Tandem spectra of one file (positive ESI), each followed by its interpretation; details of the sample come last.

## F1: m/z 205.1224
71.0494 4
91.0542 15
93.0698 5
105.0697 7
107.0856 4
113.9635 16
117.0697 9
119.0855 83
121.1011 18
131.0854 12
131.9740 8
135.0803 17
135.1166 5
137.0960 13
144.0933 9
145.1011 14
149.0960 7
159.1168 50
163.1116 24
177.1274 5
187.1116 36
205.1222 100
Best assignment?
The ion is C13H17O2+. Estimated probability 1.00. Observed at 5.5 min.
Peak formulas, by exact mass: 71.0494: C4H7O+; 91.0542: C7H7+; 93.0698: C7H9+; 105.0697: C8H9+; 107.0856: C8H11+; 117.0697: C9H9+; 119.0855: C9H11+; 121.1011: C9H13+; 131.0854: C10H11+; 135.0803: C9H11O+; 135.1166: C10H15+; 137.0960: C9H13O+; 144.0933: C11H12+•; 145.1011: C11H13+; 149.0960: C10H13O+; 159.1168: C12H15+; 163.1116: C11H15O+; 177.1274: C12H17O+; 187.1116: C13H15O+; 205.1222: C13H17O2+ precursor

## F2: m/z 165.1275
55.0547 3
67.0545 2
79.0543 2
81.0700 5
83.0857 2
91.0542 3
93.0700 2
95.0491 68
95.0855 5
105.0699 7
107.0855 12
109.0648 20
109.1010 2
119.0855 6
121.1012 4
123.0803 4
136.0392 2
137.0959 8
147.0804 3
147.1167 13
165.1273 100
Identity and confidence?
The ion is C11H17O+. Estimated probability 1.00. Observed at 5.5 min.
Peak formulas, by exact mass: 81.0700: C6H9+; 91.0542: C7H7+; 95.0491: C6H7O+; 95.0855: C7H11+; 105.0699: C8H9+; 107.0855: C8H11+; 109.0648: C7H9O+; 119.0855: C9H11+; 121.1012: C9H13+; 123.0803: C8H11O+; 137.0959: C9H13O+; 147.1167: C11H15+; 165.1273: C11H17O+ precursor

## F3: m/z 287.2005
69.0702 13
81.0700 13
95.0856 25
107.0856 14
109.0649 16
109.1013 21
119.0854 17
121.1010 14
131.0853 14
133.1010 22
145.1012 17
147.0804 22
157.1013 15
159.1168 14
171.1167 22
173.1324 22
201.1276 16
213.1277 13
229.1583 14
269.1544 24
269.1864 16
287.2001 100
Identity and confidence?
The ion is C19H27O2+. Estimated probability 1.00. Observed at 5.7 min.
Peak formulas, by exact mass: 69.0702: C5H9+; 81.0700: C6H9+; 95.0856: C7H11+; 107.0856: C8H11+; 109.0649: C7H9O+; 109.1013: C8H13+; 119.0854: C9H11+; 121.1010: C9H13+; 131.0853: C10H11+; 133.1010: C10H13+; 145.1012: C11H13+; 147.0804: C10H11O+; 157.1013: C12H13+; 159.1168: C12H15+; 171.1167: C13H15+; 173.1324: C13H17+; 201.1276: C14H17O+; 213.1277: C15H17O+; 229.1583: C16H21O+; 287.2001: C19H27O2+ precursor

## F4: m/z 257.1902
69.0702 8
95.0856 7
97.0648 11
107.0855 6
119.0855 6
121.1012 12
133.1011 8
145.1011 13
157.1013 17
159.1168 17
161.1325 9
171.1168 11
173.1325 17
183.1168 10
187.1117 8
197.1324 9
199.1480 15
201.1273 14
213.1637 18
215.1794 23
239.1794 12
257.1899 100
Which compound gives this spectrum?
The ion is C18H25O+. Class: Prenol lipids. Estimated probability 1.00. Observed at 5.5 min.
Peak formulas, by exact mass: 69.0702: C5H9+; 95.0856: C7H11+; 97.0648: C6H9O+; 107.0855: C8H11+; 119.0855: C9H11+; 121.1012: C9H13+; 133.1011: C10H13+; 145.1011: C11H13+; 157.1013: C12H13+; 159.1168: C12H15+; 161.1325: C12H17+; 171.1168: C13H15+; 173.1325: C13H17+; 183.1168: C14H15+; 187.1117: C13H15O+; 197.1324: C15H17+; 199.1480: C15H19+; 201.1273: C14H17O+; 213.1637: C16H21+; 215.1794: C16H23+; 239.1794: C18H23+; 257.1899: C18H25O+ precursor

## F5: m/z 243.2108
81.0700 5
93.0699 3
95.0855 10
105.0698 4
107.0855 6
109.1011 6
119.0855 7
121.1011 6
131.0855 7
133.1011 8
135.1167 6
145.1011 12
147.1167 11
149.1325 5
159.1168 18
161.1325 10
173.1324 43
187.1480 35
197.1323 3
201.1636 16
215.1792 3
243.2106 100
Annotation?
The ion is C18H27+. Estimated probability 1.00. Observed at 5.7 min.
Peak formulas, by exact mass: 81.0700: C6H9+; 93.0699: C7H9+; 95.0855: C7H11+; 105.0698: C8H9+; 107.0855: C8H11+; 109.1011: C8H13+; 119.0855: C9H11+; 121.1011: C9H13+; 131.0855: C10H11+; 133.1011: C10H13+; 135.1167: C10H15+; 145.1011: C11H13+; 147.1167: C11H15+; 149.1325: C11H17+; 159.1168: C12H15+; 161.1325: C12H17+; 173.1324: C13H17+; 187.1480: C14H19+; 201.1636: C15H21+; 215.1792: C16H23+; 243.2106: C18H27+ precursor

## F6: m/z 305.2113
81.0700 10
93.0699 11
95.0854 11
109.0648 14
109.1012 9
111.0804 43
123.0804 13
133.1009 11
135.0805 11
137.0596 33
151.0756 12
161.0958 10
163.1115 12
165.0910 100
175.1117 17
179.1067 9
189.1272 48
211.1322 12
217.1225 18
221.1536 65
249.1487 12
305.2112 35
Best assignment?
The ion is C19H29O3+. Estimated probability 1.00. Observed at 5.7 min.
Peak formulas, by exact mass: 81.0700: C6H9+; 93.0699: C7H9+; 95.0854: C7H11+; 109.0648: C7H9O+; 109.1012: C8H13+; 111.0804: C7H11O+; 123.0804: C8H11O+; 133.1009: C10H13+; 135.0805: C9H11O+; 137.0596: C8H9O2+; 151.0756: C9H11O2+; 161.0958: C11H13O+; 163.1115: C11H15O+; 165.0910: C10H13O2+; 175.1117: C12H15O+; 179.1067: C11H15O2+; 189.1272: C13H17O+; 211.1322: C12H19O3+; 217.1225: C14H17O2+; 221.1536: C14H21O2+; 249.1487: C15H21O3+; 305.2112: C19H29O3+ precursor

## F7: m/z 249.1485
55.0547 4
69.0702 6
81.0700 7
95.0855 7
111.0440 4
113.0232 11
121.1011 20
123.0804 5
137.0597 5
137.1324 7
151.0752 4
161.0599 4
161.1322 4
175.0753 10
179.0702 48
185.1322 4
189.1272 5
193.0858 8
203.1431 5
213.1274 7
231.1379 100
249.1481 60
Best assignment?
C15H21O3+; most likely C15H20O3 as [M+H]+. No structure assigned. Estimated probability 0.77. Observed at 5.6 min.
Peak formulas, by exact mass: 69.0702: C5H9+; 81.0700: C6H9+; 95.0855: C7H11+; 113.0232: C5H5O3+; 121.1011: C9H13+; 123.0804: C8H11O+; 137.0597: C8H9O2+; 137.1324: C10H17+; 161.0599: C10H9O2+; 175.0753: C11H11O2+; 179.0702: C10H11O3+; 189.1272: C13H17O+; 193.0858: C11H13O3+; 203.1431: C14H19O+; 213.1274: C15H17O+; 231.1379: C15H19O2+; 249.1481: C15H21O3+ precursor

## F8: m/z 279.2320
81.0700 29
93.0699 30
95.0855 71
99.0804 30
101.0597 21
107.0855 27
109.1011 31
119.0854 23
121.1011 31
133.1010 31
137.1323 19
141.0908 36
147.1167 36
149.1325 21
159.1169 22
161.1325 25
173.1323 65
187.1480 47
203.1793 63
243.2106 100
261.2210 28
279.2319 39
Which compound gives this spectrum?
The ion is C18H31O2+. Estimated probability 1.00. Observed at 5.7 min.
Peak formulas, by exact mass: 81.0700: C6H9+; 93.0699: C7H9+; 95.0855: C7H11+; 99.0804: C6H11O+; 101.0597: C5H9O2+; 107.0855: C8H11+; 109.1011: C8H13+; 119.0854: C9H11+; 121.1011: C9H13+; 133.1010: C10H13+; 137.1323: C10H17+; 141.0908: C8H13O2+; 147.1167: C11H15+; 149.1325: C11H17+; 161.1325: C12H17+; 203.1793: C15H23+; 243.2106: C18H27+; 261.2210: C18H29O+; 279.2319: C18H31O2+ precursor

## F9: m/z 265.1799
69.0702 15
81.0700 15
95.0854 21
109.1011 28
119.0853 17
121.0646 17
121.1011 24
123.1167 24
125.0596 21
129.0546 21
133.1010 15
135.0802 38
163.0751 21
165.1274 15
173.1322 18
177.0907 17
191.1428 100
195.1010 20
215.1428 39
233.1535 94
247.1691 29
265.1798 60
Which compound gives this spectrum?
The ion is C16H25O3+. Estimated probability 1.00. Observed at 5.7 min.
Peak formulas, by exact mass: 69.0702: C5H9+; 81.0700: C6H9+; 95.0854: C7H11+; 109.1011: C8H13+; 119.0853: C9H11+; 121.0646: C8H9O+; 121.1011: C9H13+; 123.1167: C9H15+; 125.0596: C7H9O2+; 129.0546: C6H9O3+; 133.1010: C10H13+; 135.0802: C9H11O+; 163.0751: C10H11O2+; 165.1274: C11H17O+; 173.1322: C13H17+; 177.0907: C11H13O2+; 191.1428: C13H19O+; 195.1010: C11H15O3+; 215.1428: C15H19O+; 233.1535: C15H21O2+; 247.1691: C16H23O2+; 265.1798: C16H25O3+ precursor

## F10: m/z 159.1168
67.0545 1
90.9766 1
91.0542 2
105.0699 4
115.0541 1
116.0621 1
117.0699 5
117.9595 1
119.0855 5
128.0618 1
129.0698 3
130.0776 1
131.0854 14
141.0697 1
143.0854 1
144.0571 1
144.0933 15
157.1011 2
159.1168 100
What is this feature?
The ion is C12H15+. Estimated probability 1.00. Observed at 5.6 min.
Peak formulas, by exact mass: 67.0545: C5H7+; 91.0542: C7H7+; 105.0699: C8H9+; 117.0699: C9H9+; 119.0855: C9H11+; 129.0698: C10H9+; 131.0854: C10H11+; 143.0854: C11H11+; 144.0933: C11H12+•; 159.1168: C12H15+ precursor

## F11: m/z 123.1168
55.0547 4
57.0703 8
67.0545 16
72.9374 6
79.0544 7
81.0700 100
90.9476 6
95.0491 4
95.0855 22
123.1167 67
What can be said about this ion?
The ion is C9H15+. Estimated probability 1.00. Observed at 5.5 min.
Peak formulas, by exact mass: 57.0703: C4H9+; 67.0545: C5H7+; 79.0544: C6H7+; 81.0700: C6H9+; 95.0855: C7H11+; 123.1167: C9H15+ precursor

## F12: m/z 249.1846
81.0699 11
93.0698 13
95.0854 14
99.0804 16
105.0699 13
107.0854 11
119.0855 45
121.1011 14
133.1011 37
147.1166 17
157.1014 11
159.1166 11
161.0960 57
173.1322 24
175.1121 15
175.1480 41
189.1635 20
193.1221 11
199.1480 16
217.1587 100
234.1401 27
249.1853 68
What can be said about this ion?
The ion is C16H25O2+. Estimated probability 1.00. Observed at 5.9 min.
Peak formulas, by exact mass: 81.0699: C6H9+; 93.0698: C7H9+; 95.0854: C7H11+; 99.0804: C6H11O+; 105.0699: C8H9+; 107.0854: C8H11+; 119.0855: C9H11+; 121.1011: C9H13+; 133.1011: C10H13+; 147.1166: C11H15+; 159.1166: C12H15+; 161.0960: C11H13O+; 173.1322: C13H17+; 175.1121: C12H15O+; 175.1480: C13H19+; 189.1635: C14H21+; 193.1221: C12H17O2+; 199.1480: C15H19+; 217.1587: C15H21O+; 249.1853: C16H25O2+ precursor

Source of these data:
Source given for the study: environmental samples
Acquired on: Q Exactive
Study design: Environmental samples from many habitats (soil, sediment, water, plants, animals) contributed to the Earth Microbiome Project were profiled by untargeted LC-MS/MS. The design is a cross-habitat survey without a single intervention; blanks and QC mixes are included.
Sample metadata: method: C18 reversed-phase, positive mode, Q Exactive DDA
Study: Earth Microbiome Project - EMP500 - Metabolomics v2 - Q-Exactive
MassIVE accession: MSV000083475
